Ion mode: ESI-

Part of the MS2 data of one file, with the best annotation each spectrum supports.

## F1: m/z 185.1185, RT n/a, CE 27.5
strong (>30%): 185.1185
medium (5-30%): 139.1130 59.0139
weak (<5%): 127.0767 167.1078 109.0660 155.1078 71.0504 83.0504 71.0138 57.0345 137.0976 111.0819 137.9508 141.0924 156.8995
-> Composition C10H17O3-; not identified further.
Annotated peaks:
  185.1185: C10H17O3- precursor
  167.1078: C10H15O2- loss of H2O
  155.1078: C9H15O2- loss of CH2O
  141.0924: C8H13O2- loss of C2H4O
  139.1130: C9H15O- loss of CH2O2
  137.0976: C9H13O- loss of CH4O2
  127.0767: C7H11O2- loss of C3H6O
  111.0819: C7H11O- loss of C3H6O2
  109.0660: C7H9O- loss of C3H8O2
  83.0504: C5H7O- loss of C5H10O2
  71.0504: C4H7O- loss of C6H10O2
  71.0138: C3H3O2- loss of C7H14O
  59.0139: C2H3O2- loss of C8H14O
  57.0345: C3H5O- loss of C7H12O2

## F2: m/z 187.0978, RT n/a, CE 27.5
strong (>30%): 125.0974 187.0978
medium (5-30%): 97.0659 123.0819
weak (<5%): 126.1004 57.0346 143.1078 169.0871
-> C9H16O4, seen as [M-H]-. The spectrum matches Azelaic acid, O=C(O)CCCCCCCC(=O)O (MSI level 2).
Annotated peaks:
  187.0978: C9H15O4- precursor
  169.0871: C9H13O3- loss of H2O
  143.1078: C8H15O2- loss of CO2
  125.0974: C8H13O- loss of CH2O3
  123.0819: C8H11O- loss of CH2O2 + H2O
  97.0659: C6H9O- loss of C3H6O3
  57.0346: C3H5O- loss of C6H10O3

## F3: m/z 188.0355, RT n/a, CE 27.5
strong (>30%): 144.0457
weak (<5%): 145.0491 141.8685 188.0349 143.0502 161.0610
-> Likely formula C10H7NO3 ([M-H]-, ion C10H6NO3-).
Annotated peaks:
  188.0349: C10H6NO3- precursor
  144.0457: C9H6NO- loss of CO2
Possible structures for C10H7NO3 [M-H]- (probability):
  Kynurenic acid, O=C(O)c1cc(=O)c2ccccc2[nH]1: 0.13
  4-oxo-1H-quinoline-5-carboxylic acid, O=C(O)c1cccc2[nH]ccc(=O)c12: 0.06
  4-oxo-1H-quinoline-3-carboxylic acid, O=C(O)c1cnc2ccccc2c1O: 0.06
  O=C(O)c1ccc(O)c2ncccc12: 0.05
  something else: 0.70

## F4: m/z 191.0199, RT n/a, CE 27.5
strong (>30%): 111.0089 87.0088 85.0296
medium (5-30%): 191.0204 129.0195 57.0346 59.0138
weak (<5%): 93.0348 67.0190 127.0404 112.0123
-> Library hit: Citric acid; C6H8O7; [M-H]-; OC(=O)C(O)(CC(=O)O)CC(=O)O.
Annotated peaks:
  191.0204: C6H7O7- precursor
  129.0195: C5H5O4- loss of CH2O3
  111.0089: C5H3O3- loss of CH4O4
  87.0088: C3H3O3- loss of C3H4O4
  85.0296: C4H5O2- loss of C2H2O5
  57.0346: C3H5O- loss of C3H2O6

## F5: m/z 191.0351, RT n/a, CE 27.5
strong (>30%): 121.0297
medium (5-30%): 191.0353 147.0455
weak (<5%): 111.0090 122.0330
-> Likely formula C10H8O4 ([M-H]-, ion C10H7O4-).
Annotated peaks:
  191.0353: C10H7O4- precursor
  147.0455: C9H7O2- loss of CO2
  121.0297: C7H5O2- loss of C3H2O2
